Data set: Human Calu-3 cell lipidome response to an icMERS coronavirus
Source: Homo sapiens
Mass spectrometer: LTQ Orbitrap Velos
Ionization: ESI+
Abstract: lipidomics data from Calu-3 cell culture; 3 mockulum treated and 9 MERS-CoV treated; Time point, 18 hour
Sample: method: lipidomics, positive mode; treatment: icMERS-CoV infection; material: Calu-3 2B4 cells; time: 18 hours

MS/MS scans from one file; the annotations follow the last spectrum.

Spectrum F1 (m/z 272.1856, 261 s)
113.060  61 = C6H9O2+
142.099  44
167.107  100 = C10H15O2+
177.945  55
195.137  88 = C12H19O2+ (loss of C2H7NO2)
198.120  91
239.179  63
255.160  59 = C14H23O4+ (loss of NH3)
Spectrum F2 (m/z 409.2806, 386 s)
123.041  2
128.954  2
137.018  1
140.144  2
237.107  2
277.141  3
292.202  100 = C16H26N3O2+
317.324  1
335.184  4
346.249  9 = C20H32N3O2+ (loss of CH5NO2)
351.207  2
364.262  3
376.052  1
392.255  15 = C21H34N3O4+ (loss of NH3)
Spectrum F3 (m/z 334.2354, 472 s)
194.100  2
224.156  1
234.257  2
250.142  100 = C12H21NNaO3+ (loss of C6H12)
251.159  10
274.250  1
278.321  2
299.252  1
306.299  11
316.366  8
317.322  5
Spectrum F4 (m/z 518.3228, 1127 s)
104.107  50 = C5H14NO+
146.982  23 = C2H5NaO4P+
290.145  3
313.274  19 = C19H37O3+
415.222  3 = C19H37NaO6P+
459.249  100 = C21H41NaO7P+ (loss of C3H9N)
Spectrum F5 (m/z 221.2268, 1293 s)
93.070  3 = C7H9+
95.085  62 = C7H11+
97.101  2
99.080  2
105.069  2
107.086  4 = C8H11+
109.101  54 = C8H13+
111.080  2
111.117  1
118.984  5
119.085  2
121.101  10 = C9H13+
123.081  1
123.117  37 = C9H15+ (loss of C7H14)
133.101  6
135.117  5 = C10H15+ (loss of C6H14)
137.096  2
137.133  21 = C10H17+ (loss of C6H12)
139.112  2
147.117  7
149.133  2
151.112  2
151.148  12 = C11H19+ (loss of C5H10)
161.031  3
161.133  4
163.149  1
165.091  1
165.128  2
165.164  9 = C12H21+ (loss of C4H8)
175.148  2
177.164  1
179.041  2
179.180  5 = C13H23+ (loss of C3H6)
203.145  1
203.180  28
221.227  100 = precursor
Spectrum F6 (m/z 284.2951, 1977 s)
95.118  2
113.989  2
115.107  2
123.054  1
124.143  1
136.164  2
137.083  2
143.081  2
151.185  1
152.130  2
153.181  1
157.996  2
163.149  1
165.087  4
168.191  3
169.164  1
171.167  3
172.138  1
178.209  3
185.179  2
192.146  2
197.234  2
200.209  2
214.185  4
224.261  2
227.253  2
228.197  4
239.971  2
242.299  3
243.298  2
247.296  12
249.259  46 = C18H33+ (loss of H2O + NH3)
260.841  3
266.265  17
267.269  100 = C18H35O+ (loss of NH3)
268.173  1
Spectrum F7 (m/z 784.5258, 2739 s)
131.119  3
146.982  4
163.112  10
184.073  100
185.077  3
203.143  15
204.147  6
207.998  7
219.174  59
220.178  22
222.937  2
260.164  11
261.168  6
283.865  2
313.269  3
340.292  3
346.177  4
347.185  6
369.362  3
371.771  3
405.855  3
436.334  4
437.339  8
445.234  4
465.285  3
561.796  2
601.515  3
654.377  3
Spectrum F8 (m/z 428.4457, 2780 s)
102.091  4 = C5H12NO+
116.107  1
338.378  2 = C23H48N+ (loss of C4H10O2)
352.394  33 = C24H50N+ (loss of C3H8O2)
356.389  14 = C23H50NO+ (loss of C4H8O)
392.426  2 = C27H54N+ (loss of 2 H2O)
410.436  3 = C27H56NO+ (loss of H2O)
428.446  100 = precursor
Spectrum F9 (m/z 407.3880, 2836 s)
95.049  10 = C6H7O+
95.085  57 = C7H11+
97.101  23 = C7H13+
107.085  9 = C8H11+
109.065  16 = C7H9O+
109.101  82 = C8H13+
111.081  11 = C7H11O+
111.117  18 = C8H15+
113.060  100 = C6H9O2+
121.101  10 = C9H13+
123.081  33 = C8H11O+
123.117  82 = C9H15+
125.096  8 = C8H13O+
127.076  16 = C7H11O2+
135.117  10 = C10H15+
137.096  33 = C9H13O+
137.133  64 = C10H17+
141.091  15 = C8H13O2+
149.132  10 = C11H17+
151.112  24 = C10H15O+
151.148  46 = C11H19+
155.107  21 = C9H15O2+
161.132  7 = C12H17+
163.148  7 = C12H19+
165.128  18 = C11H17O+
165.164  23 = C12H21+
169.122  7 = C10H17O2+
179.143  17 = C12H19O+
179.180  10 = C13H23+
183.139  7 = C11H19O2+
193.159  11 = C13H21O+
193.195  10 = C14H25+
207.174  6 = C14H23O+
207.211  7 = C15H27+
235.206  7 = C16H27O+
389.380  7 = C27H49O+ (loss of H2O)
Spectrum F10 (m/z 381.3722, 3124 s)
95.085  29 = C7H11+
97.101  20 = C7H13+
101.059  3
103.075  6 = C5H11O2+
109.101  23 = C8H13+
111.081  2
111.117  11 = C8H15+
115.076  2
117.091  2
121.101  5 = C9H13+
123.117  14 = C9H15+
125.096  4
125.132  4 = C9H17+
135.117  6 = C10H15+
137.133  6 = C10H17+
139.112  6 = C9H15O+
149.132  6 = C11H17+
151.149  3
153.127  5 = C10H17O+
159.138  2
163.148  5 = C12H19+
167.143  3
177.165  3
181.158  3
201.184  3
205.197  2
215.200  3
229.217  3
243.232  2
257.249  3
289.291  2
291.305  4 = C21H39+ (loss of C4H10O2)
307.301  3
309.315  6 = C21H41O+ (loss of C4H8O)
327.326  100 = C21H43O2+ (loss of C4H6)
381.371  69 = precursor
Spectrum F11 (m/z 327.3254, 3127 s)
93.070  12 = C7H9+
95.085  46 = C7H11+
97.065  24 = C6H9O+
97.101  54 = C7H13+
98.984  81
101.060  18 = C5H9O2+
103.075  100 = C5H11O2+
107.085  13 = C8H11+
109.101  37 = C8H13+
111.080  17 = C7H11O+
111.117  18 = C8H15+
115.075  12 = C6H11O2+
117.091  42 = C6H13O2+
121.101  30 = C9H13+
123.116  16 = C9H15+
125.096  33 = C8H13O+
131.106  22 = C7H15O2+
135.117  39 = C10H15+
139.112  34 = C9H15O+
145.122  22 = C8H17O2+
149.132  28 = C11H17+
153.128  27 = C10H17O+
159.138  18 = C9H19O2+
163.148  25 = C12H19+
167.143  15 = C11H19O+
173.154  20 = C10H21O2+
177.164  18 = C13H21+
187.170  25 = C11H23O2+
191.179  10
201.186  23 = C12H25O2+
215.201  25 = C13H27O2+
229.216  29 = C14H29O2+ (loss of C7H14)
233.037  10
243.230  14
257.247  12 = C16H33O2+ (loss of C5H10)
327.322  97
Spectrum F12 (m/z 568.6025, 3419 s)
268.301  1
280.300  1
282.316  1
296.332  15 = C20H42N+
297.335  2
298.311  1 = C19H40NO+
300.327  2 = C19H42NO+
312.327  14 = C20H42NO+
313.330  1
340.358  1
532.582  2 = C37H74N+ (loss of 2 H2O)
549.582  1
550.594  14 = C37H76NO+ (loss of H2O)
551.597  3
568.603  100 = precursor
Spectrum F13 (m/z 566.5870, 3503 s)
268.301  1
282.280  1 = C18H36NO+
282.317  1
296.295  3 = C19H38NO+
296.332  26 = C20H42N+
300.327  4 = C19H42NO+
310.311  26 = C20H40NO+
314.306  1
324.363  1
338.342  1
548.577  14 = C37H74NO+ (loss of H2O)
566.588  100 = precursor
Spectrum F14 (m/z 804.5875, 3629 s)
91.054  6 = C7H7+
93.070  6 = C7H9+
95.085  5 = C7H11+
107.086  5 = C8H11+
109.101  3 = C8H13+
117.070  4 = C9H9+
119.086  6 = C9H11+
120.966  7
121.101  4 = C9H13+
129.070  2
131.086  6 = C10H11+
133.101  5 = C10H13+
135.117  3 = C10H15+
143.086  2 = C11H11+
145.101  5 = C11H13+
147.117  3 = C11H15+
159.117  3 = C12H15+
161.133  2 = C12H17+
164.009  9
171.117  2 = C13H15+
173.133  2 = C13H17+
184.074  29 = C5H15NO4P+
185.077  4
308.304  2
322.347  16 = C22H44N+
340.357  2 = C22H46NO+
385.274  100 = C25H37O3+
414.274  2
415.278  2
420.324  27 = C22H47NO4P+
491.254  2
492.257  3
662.557  6
663.560  3
760.535  7
761.538  4
Spectrum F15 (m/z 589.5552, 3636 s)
91.054  2
93.070  14 = C7H9+
95.085  35 = C7H11+
97.065  17 = C6H9O+
97.101  19 = C7H13+
107.085  16 = C8H11+
109.101  24 = C8H13+
111.080  2
111.117  10 = C8H15+
121.101  27 = C9H13+
123.117  14 = C9H15+
125.097  2
125.133  2
135.117  25 = C10H15+
137.133  4 = C10H17+
139.111  3 = C9H15O+
149.133  10 = C11H17+
151.148  2 = C11H19+
153.127  2
163.149  4 = C12H19+
165.164  2
177.164  2
191.179  2
236.239  2
247.243  4 = C18H31+
265.253  4 = C18H33O+
279.268  29 = C19H35O+
305.302  2
306.281  4
307.300  61 = C21H39O+
308.294  2
310.313  4
323.310  2
533.449  2
571.545  10 = C39H71O2+ (loss of H2O)
589.560  100 = precursor
Spectrum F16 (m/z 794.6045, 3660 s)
93.070  2
95.085  5 = C7H11+
97.065  3
97.101  4
107.086  2
109.101  4 = C8H13+
111.117  2
121.101  5 = C9H13+
123.117  2
125.000  2
135.117  6 = C10H15+
137.133  1
146.982  100 = C2H5NaO4P+
149.133  2
164.008  1
184.074  92
185.077  2
231.952  2
247.242  1
264.269  5 = C18H34N+
265.271  3
279.268  8 = C19H35O+
289.289  2
307.300  26 = C21H39O+
341.305  1
347.174  3
363.290  3
389.307  4
406.310  1
417.338  2
589.556  27
611.539  23
652.606  1
670.616  1
735.530  98 = C41H77NaO7P+ (loss of C3H9N)
794.605  10 = precursor
Spectrum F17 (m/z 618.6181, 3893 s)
95.085  2
109.101  2
121.101  1
238.253  4 = C16H32N+
250.253  36 = C17H32N+
252.269  12 = C17H34N+
264.269  100 = C18H34N+
268.264  6 = C17H34NO+
278.248  1
282.280  17 = C18H36NO+
354.374  2
600.609  1
Spectrum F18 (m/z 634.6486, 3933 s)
97.101  3
111.117  2
252.269  1 = C17H34N+
253.272  2
264.269  12 = C18H34N+
265.272  15
266.275  5
268.300  100 = C18H38N+
282.280  3 = C18H36NO+
283.283  3
284.286  1
286.311  17 = C18H40NO+
331.337  2
349.347  3
366.373  6
616.640  54 = C42H82NO+ (loss of H2O)
634.642  3

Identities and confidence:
F1 (272.1856): The ion is C14H26NO4+. Confidence 0.95.
F2 (409.2806): Best ion formula, uncertain: C21H37N4O4+. Confidence 0.69.
F3 (334.2354): The ion is C18H33NNaO3+. This ion alone may not settle the call.
F4 (518.3228): LPC 16:0, C24H50NO7P, [M+Na]+ (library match). Branching and the place of the chain on the backbone are not determined. Class: lysophosphatidylcholine.
F5 (221.2268): The ion is C16H29+.
F6 (284.2951): The ion is C18H38NO+. Confidence 0.99.
F7 (784.5258): Unknown.
F8 (428.4457): The ion is C27H58NO2+. Confidence 0.97.
F9 (407.3880): The ion is C27H51O2+. Confidence 0.94.
F10 (381.3722): The ion is C25H49O2+. Confidence 0.93.
Candidates for C25H50O3 [M+H-H2O]+, with the chance of each: 2-hydroxybutyl henicosanoate, CCCCCCCCCCCCCCCCCCCCC(=O)OCC(O)CC (0.09); none of these (0.91)
F11 (327.3254): The ion is C21H43O2+. Likely class: Fatty Acyls. May be an in-source fragment of F10.
F12 (568.6025): Likely formula C37H77NO2 ([M+H]+, ion C37H78NO2+).
Candidates for C37H77NO2 [M+H]+, with the chance of each: 1-[2-hydroxyoctadecyl(methyl)amino]octadecan-2-ol, CCCCCCCCCCCCCCCCC(O)CN(C)CC(O)CCCCCCCCCCCCCCCC (0.24); CCCCCCCCCCCCCCCCCC[N+](C)([O-])CC(O)CCCCCCCCCCCCCCCC (in silico) (0.06); none of these (0.70)
F13 (566.5870): Likely formula C37H75NO2 ([M+H]+, ion C37H76NO2+). Confidence 0.87.
F14 (804.5875): C47H82NO7P, seen as [M+H]+: PE O-42:7.
F15 (589.5552): The ion is C39H73O3+. Confidence 0.99.
F16 (794.6045): The ion is C44H86NNaO7P+. Likely class: Glycerophospholipids.
F17 (618.6181): Fragments are those of a ceramide. Mass fits Cer 41:1;O2, C41H81NO3, as [M+H-H2O]+. Only the total of carbons and double bonds is known.
F18 (634.6486): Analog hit: Cer 42:2;O2 | [M+H-H2O]+ | delta +4.0313 | +H4. 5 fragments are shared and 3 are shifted. That gives C42H84NO2+. Probably four more hydrogens; the site is not known. The scaffold is a hypothesis.
